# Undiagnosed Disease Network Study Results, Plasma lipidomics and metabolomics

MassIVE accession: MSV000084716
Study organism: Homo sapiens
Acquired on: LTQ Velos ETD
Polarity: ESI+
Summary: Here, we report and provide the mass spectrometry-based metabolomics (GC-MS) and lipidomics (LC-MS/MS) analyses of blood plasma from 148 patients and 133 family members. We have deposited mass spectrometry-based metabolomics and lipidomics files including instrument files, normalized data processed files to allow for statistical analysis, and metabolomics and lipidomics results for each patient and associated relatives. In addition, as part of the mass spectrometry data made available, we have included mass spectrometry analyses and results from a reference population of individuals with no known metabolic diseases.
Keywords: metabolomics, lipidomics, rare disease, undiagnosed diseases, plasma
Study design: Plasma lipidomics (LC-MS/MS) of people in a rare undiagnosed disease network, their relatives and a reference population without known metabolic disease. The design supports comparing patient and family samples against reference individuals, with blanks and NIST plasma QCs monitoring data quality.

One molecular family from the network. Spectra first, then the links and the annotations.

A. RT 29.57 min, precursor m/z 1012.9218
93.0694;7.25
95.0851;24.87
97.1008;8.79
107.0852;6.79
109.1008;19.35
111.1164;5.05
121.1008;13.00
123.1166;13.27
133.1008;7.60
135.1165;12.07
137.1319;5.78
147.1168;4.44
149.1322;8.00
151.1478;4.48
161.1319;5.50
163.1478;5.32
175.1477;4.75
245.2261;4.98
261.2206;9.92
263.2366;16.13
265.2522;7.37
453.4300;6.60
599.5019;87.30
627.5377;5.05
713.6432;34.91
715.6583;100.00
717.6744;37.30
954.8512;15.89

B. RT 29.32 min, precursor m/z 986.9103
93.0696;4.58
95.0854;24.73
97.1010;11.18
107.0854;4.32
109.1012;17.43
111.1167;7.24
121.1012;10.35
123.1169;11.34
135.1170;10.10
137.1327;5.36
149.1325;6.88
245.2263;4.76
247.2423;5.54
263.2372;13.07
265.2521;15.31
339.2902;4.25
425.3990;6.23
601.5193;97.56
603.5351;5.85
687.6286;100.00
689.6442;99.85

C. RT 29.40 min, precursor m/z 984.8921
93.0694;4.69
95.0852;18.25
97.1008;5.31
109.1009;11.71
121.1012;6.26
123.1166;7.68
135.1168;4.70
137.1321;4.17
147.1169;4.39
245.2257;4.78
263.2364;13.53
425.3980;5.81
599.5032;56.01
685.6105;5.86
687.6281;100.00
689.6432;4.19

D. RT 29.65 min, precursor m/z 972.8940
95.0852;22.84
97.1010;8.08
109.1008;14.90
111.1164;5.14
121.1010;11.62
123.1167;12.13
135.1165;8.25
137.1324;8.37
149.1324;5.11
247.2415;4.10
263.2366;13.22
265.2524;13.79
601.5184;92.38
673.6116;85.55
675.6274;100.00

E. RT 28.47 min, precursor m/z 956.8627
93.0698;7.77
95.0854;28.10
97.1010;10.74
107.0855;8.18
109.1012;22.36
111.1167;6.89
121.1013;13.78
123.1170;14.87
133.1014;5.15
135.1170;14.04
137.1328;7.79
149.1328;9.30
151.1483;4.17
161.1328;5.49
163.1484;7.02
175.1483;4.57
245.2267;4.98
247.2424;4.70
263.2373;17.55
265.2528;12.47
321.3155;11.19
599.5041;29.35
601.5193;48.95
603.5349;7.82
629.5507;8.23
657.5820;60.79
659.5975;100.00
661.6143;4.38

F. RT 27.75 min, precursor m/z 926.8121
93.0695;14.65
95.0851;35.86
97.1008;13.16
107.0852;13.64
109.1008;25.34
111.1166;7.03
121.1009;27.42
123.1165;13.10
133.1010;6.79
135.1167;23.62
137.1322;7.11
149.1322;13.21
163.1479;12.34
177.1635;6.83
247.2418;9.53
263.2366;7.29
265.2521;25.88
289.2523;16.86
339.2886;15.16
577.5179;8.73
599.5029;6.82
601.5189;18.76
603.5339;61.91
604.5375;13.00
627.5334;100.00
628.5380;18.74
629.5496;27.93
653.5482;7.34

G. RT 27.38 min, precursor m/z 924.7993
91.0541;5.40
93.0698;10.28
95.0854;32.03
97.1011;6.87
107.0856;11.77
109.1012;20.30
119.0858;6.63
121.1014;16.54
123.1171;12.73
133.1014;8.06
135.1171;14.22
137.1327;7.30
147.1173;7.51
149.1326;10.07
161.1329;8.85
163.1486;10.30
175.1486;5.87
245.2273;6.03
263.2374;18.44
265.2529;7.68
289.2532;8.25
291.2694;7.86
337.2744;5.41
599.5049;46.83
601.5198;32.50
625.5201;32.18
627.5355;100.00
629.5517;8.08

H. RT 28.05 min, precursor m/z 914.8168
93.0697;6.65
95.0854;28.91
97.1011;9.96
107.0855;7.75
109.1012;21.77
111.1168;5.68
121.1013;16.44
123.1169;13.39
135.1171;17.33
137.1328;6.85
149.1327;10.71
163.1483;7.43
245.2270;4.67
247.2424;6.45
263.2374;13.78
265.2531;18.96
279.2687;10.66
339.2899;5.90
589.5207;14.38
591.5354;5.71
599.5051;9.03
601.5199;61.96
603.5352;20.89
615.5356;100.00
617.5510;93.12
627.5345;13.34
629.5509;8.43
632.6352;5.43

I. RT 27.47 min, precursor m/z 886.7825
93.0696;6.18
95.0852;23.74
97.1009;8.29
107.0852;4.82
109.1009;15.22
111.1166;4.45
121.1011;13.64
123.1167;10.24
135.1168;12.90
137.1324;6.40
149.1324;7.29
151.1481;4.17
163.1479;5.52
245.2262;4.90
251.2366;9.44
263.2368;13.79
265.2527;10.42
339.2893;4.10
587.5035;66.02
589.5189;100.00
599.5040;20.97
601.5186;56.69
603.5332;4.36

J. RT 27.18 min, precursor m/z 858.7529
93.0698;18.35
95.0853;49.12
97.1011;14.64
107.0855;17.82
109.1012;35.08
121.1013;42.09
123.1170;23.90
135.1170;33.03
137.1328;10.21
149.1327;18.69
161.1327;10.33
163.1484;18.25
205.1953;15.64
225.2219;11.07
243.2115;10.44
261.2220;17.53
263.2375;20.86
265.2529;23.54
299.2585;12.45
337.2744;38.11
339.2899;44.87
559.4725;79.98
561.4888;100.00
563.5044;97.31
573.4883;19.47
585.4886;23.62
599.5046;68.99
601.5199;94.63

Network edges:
I to G: +38.0168, +C3H2
G to E: +32.0634, +C2H8
G to A: +88.1224, +C6H16
G to C: +60.0928, +C4H12
J to G: +66.0464, +C5H6
G to F: +2.0128, +H2
I to H: +28.0344, +C2H4
I to B: +100.1279, +C7H16
I to D: +86.1116, +C6H14

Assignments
G: triacylglycerol; TG 56:6; C59H102O6; [M+NH4]+.
I: Level 3: TG 53:4 | C56H100O6 | [M+NH4]+. Only the total of carbons and double bonds is known.
E: Lipid: TG 58:4 (C61H110O6, [M+NH4]+).
A: Lipid: TG 62:4 (C65H118O6, [M+NH4]+). Only the total of carbons and double bonds is known.
C: [M+NH4]+ of TG 60:4, C63H114O6 (rule-based lipid annotation).
J: triacylglycerol; TG 51:4; C54H96O6; [M+NH4]+.
F: Level 3: TG 56:5 | C59H104O6 | [M+NH4]+.
H: [M+NH4]+ of TG 55:4, C58H104O6 (rule-based lipid annotation).
B: Level 3: TG 60:3 | C63H116O6 | [M+NH4]+.
D: Lipid: TG 59:3 (C62H114O6, [M+NH4]+).
